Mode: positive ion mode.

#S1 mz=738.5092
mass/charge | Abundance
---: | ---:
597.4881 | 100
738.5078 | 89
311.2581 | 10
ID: The ion is C41H73NO8P+. Likely class: Glycerophospholipids. RT = 5.8 min.
Peak assignments: 311.2581: C19H35O3+; 597.4881: C39H65O4+; 738.5078: precursor

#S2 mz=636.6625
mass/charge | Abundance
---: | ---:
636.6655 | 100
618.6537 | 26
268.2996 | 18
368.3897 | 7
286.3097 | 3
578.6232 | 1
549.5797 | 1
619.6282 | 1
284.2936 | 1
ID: The ion is C42H86NO2+. RT = 9.3 min.
Peak assignments: 268.2996: C18H38N+; 286.3097: C18H40NO+; 368.3897: C24H50NO+; 578.6232: C39H80NO+ (loss of C3H6O); 618.6537: C42H84NO+ (loss of H2O); 636.6655: precursor

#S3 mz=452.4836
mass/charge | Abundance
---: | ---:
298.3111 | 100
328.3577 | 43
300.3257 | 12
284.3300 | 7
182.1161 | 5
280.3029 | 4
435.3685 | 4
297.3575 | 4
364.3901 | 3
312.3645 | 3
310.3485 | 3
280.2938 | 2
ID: The ion is C30H62NO+. RT = 9.8 min.
Peak assignments: 284.3300: C19H42N+; 298.3111: C19H40NO+; 300.3257: C19H42NO+; 328.3577: C21H46NO+

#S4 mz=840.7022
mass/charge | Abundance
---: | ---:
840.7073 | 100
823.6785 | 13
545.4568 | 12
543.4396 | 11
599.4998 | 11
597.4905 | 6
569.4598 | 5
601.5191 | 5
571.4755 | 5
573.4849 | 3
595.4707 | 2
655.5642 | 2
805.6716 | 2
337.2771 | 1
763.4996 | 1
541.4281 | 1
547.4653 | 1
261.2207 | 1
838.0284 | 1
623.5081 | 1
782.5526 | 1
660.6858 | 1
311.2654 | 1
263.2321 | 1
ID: C53H94NO6+; most likely C53H90O6 as [M+NH4]+. No structure assigned. Likely class: Glycerolipids. RT = 9.5 min.
Peak assignments: 261.2207: C18H29O+; 337.2771: C24H35N+•; 541.4281: C35H57O4+; 543.4396: C35H59O4+; 545.4568: C35H61O4+; 573.4849: C37H65O4+; 595.4707: C39H63O4+; 597.4905: C39H65O4+; 599.4998: C39H67O4+; 601.5191: C39H69O4+; 655.5642: C43H75O4+; 805.6716: C53H89O5+ (loss of H2O + NH3); 823.6785: C53H91O6+ (loss of NH3); 840.7073: precursor

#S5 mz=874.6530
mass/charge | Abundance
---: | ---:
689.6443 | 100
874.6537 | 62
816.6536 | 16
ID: The ion is C48H93NO10P+. Likely class: Glycerophospholipids. RT = 8.1 min.
Peak assignments: 689.6443: C45H85O4+; 874.6537: precursor

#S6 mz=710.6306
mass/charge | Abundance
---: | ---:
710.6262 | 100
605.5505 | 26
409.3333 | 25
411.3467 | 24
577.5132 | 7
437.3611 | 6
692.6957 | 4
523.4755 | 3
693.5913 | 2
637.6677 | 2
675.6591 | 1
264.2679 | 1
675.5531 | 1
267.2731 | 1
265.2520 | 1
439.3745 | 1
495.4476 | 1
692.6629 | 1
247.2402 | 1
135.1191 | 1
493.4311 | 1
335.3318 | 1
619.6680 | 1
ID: C43H84NO6+; most likely C43H80O6 as [M+NH4]+. No structure assigned. Likely class: Glycerolipids. RT = 9.3 min.
Peak assignments: 264.2679: C18H34N+; 409.3333: C25H45O4+; 411.3467: C25H47O4+; 437.3611: C27H49O4+; 605.5505: C39H73O4+; 710.6262: precursor

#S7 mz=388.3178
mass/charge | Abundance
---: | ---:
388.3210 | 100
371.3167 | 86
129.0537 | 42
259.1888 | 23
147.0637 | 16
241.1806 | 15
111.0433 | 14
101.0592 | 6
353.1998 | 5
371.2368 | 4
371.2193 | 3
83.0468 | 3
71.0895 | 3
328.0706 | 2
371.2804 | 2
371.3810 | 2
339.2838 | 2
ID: The ion is C23H43NNaO2+. This ion alone may not settle the call. RT = 4.5 min.
Peak assignments: 101.0592: C5H9O2+; 111.0433: C6H7O2+; 388.3210: precursor

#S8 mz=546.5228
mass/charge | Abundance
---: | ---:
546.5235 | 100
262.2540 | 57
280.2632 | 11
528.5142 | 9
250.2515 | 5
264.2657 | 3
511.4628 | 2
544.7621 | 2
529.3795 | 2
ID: The ion is C36H68NO2+. Likely class: Fatty Acyls. RT = 7.0 min.
Peak assignments: 250.2515: C17H32N+; 262.2540: C18H32N+; 280.2632: C18H34NO+; 528.5142: C36H66NO+ (loss of H2O); 546.5235: precursor

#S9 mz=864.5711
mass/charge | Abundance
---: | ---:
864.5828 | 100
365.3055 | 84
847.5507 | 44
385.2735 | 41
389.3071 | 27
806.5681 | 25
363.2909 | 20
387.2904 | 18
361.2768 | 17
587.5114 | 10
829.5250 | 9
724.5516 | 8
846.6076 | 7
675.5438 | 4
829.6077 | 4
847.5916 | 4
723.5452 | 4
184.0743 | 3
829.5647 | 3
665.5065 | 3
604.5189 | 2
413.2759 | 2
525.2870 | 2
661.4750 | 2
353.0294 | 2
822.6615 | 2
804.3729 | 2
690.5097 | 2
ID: The ion is C48H83NO10P+. Likely class: Glycerophospholipids. RT = 5.3 min.
Peak assignments: 184.0743: C5H15NO4P+; 361.2768: C26H35N+•; 363.2909: C23H39O3+; 365.3055: C23H41O3+; 387.2904: C25H39O3+; 723.5452: C46H76O4P+; 806.5681: C46H81NO8P+ (loss of C2H2O2); 847.5507: C48H80O10P+ (loss of NH3); 864.5828: precursor

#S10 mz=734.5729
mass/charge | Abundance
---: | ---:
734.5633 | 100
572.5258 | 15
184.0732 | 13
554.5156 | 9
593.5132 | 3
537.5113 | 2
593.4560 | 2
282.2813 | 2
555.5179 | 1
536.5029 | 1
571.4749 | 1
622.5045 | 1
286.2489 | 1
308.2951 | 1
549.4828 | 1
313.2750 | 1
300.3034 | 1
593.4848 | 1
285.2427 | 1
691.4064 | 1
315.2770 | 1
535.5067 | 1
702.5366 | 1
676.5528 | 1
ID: phosphatidylcholine; PC 32:0; C40H80NO8P; [M+H]+. RT = 5.7 min.
Peak assignments: 184.0732: C5H15NO4P+; 285.2427: C17H33O3+; 308.2951: C20H38NO+; 313.2750: C19H37O3+; 536.5029: C34H66NO3+; 554.5156: C34H68NO4+; 571.4749: C37H63O4+; 572.5258: C34H70NO5+; 593.4560: C32H66O7P+; 593.5132: C37H69O5+; 734.5633: precursor

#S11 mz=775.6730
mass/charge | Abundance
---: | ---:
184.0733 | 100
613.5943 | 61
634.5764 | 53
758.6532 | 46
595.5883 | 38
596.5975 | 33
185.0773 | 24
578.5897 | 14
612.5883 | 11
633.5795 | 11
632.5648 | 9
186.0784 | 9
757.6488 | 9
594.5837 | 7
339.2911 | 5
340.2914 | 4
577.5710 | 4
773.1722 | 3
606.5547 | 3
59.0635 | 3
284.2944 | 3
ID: Lipid: SM 39:0;O2 (C44H91N2O6P, [M+H]+). RT = 7.5 min.
Peak assignments: 184.0733: C5H15NO4P+; 578.5897: C38H76NO2+; 594.5837: C38H76NO3+; 596.5975: C38H78NO3+; 613.5943: C42H77O2+

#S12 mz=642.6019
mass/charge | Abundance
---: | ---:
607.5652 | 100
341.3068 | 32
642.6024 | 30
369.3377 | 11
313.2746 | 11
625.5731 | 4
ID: The ion is C39H80NO5+. Likely class: Glycerolipids. RT = 8.8 min.
Peak assignments: 313.2746: C19H37O3+; 369.3377: C23H45O3+; 607.5652: C39H75O4+ (loss of H2O + NH3); 642.6024: precursor

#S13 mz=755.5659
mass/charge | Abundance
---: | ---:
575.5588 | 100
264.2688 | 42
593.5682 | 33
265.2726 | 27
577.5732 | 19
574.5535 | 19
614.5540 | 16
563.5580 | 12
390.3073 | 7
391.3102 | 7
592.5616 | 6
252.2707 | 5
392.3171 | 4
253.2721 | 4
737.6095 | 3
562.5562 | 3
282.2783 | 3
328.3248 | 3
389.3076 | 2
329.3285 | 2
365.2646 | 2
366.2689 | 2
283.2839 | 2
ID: Not annotated. RT = 7.1 min

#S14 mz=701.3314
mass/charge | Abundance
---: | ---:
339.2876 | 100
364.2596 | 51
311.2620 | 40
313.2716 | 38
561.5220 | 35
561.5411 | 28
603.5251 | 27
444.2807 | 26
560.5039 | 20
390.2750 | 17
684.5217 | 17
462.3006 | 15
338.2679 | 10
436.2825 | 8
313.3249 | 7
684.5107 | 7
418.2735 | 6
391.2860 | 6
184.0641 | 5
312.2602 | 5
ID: Ion C35H42FN10O5+; neutral C35H41FN10O5, RDBE 20; structure open. RT = 7.2 min.
Peak assignments: 312.2602: C13H30N9+; 313.2716: C15H33N6O+

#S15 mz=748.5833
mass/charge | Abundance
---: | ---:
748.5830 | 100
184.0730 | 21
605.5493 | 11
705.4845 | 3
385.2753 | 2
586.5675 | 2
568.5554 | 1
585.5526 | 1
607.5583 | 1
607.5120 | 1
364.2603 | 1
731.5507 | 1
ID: Formula only (level 4): ion C41H83NO8P+; adduct uncertain. RT = 6.8 min.
Peak assignments: 184.0730: C5H15NO4P+; 385.2753: C25H37O3+; 605.5493: C39H73O4+; 748.5830: precursor

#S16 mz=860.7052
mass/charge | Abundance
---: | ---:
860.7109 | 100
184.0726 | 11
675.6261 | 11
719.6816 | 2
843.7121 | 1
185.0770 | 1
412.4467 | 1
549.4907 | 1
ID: Precursor ion composition C49H99NO8P+; no structure assigned. RT = 9.1 min.
Peak assignments: 184.0726: C5H15NO4P+; 549.4907: C35H65O4+; 675.6261: C44H83O4+; 860.7109: precursor

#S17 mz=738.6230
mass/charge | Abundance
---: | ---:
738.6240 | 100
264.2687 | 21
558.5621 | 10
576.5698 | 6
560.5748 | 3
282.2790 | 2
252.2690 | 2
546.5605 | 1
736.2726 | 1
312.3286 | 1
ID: The ion is C44H84NO7+. Likely class: Sphingolipids. RT = 7.3 min.
Peak assignments: 252.2690: C17H34N+; 264.2687: C18H34N+; 282.2790: C18H36NO+; 546.5605: C37H72NO+; 558.5621: C38H72NO+; 560.5748: C38H74NO+; 576.5698: C38H74NO2+; 738.6240: precursor

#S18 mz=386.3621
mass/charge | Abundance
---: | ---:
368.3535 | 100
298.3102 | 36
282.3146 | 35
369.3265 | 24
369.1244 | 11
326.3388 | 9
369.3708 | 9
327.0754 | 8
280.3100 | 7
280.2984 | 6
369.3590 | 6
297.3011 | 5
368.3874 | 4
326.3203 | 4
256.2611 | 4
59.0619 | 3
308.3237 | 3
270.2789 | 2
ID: The ion is C23H48NO3+. RT = 5.5 min.
Peak assignments: 280.2984: C19H38N+; 282.3146: C19H40N+; 298.3102: C19H40NO+ (loss of C4H8O2); 368.3535: C23H46NO2+ (loss of H2O)

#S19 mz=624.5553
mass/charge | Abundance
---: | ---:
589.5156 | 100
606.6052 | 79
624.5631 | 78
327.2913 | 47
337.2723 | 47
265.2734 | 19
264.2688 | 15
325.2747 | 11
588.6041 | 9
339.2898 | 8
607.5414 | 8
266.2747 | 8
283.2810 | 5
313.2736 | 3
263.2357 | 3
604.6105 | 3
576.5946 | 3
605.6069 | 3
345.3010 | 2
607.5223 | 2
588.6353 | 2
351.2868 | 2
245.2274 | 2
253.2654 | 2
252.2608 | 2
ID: Formula only (level 4): ion C38H74NO5+; adduct uncertain. RT = 7.8 min.
Peak assignments: 264.2688: C18H34N+; 325.2747: C20H37O3+; 327.2913: C23H37N+•; 337.2723: C21H37O3+; 339.2898: C21H39O3+; 589.5156: C38H69O4+ (loss of H2O + NH3); 624.5631: precursor

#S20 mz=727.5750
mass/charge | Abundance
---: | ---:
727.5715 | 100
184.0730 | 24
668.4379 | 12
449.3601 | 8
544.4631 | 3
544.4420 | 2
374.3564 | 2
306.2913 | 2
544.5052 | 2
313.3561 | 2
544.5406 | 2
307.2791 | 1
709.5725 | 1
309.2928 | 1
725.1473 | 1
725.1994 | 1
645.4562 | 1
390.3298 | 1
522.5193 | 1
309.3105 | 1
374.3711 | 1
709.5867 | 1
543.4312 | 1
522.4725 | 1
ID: [M+H]+ of SM 36:3;O2, C41H79N2O6P (rule-based lipid annotation). RT = 5.5 min.
Peak assignments: 184.0730: C5H15NO4P+; 313.3561: C20H45N2+; 727.5715: precursor

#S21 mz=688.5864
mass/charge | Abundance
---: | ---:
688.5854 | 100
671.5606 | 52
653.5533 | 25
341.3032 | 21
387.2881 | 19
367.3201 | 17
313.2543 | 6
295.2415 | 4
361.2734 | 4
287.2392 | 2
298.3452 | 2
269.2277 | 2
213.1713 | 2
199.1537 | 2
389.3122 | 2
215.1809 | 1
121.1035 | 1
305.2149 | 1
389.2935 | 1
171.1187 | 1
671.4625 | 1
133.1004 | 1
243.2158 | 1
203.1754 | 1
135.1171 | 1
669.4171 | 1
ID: diacylglycerol; DG 40:5; C43H74O5; [M+NH4]+. RT = 8.1 min.
Peak assignments: 295.2415: C22H31+; 298.3452: C20H44N+; 313.2543: C22H33O+; 341.3032: C21H41O3+; 361.2734: C23H37O3+; 367.3201: C23H43O3+; 387.2881: C25H39O3+; 653.5533: C43H73O4+ (loss of H2O + NH3); 671.5606: C43H75O5+ (loss of NH3); 688.5854: precursor

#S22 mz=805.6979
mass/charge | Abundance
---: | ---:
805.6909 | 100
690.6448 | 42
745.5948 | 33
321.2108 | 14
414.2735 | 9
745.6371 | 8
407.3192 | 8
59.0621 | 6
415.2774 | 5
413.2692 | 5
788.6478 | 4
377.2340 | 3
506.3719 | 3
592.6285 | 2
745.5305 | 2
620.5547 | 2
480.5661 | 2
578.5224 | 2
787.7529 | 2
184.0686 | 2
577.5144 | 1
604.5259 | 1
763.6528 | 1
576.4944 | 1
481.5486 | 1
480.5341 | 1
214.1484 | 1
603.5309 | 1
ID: Unassigned. RT = 9.6 min

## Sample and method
Species: Mus musculus
Strain: C57BL/6
Material: dorsal root ganglia
Treatment: high-fat diet plus streptozotocin
Time: 24 weeks of age
Dataset: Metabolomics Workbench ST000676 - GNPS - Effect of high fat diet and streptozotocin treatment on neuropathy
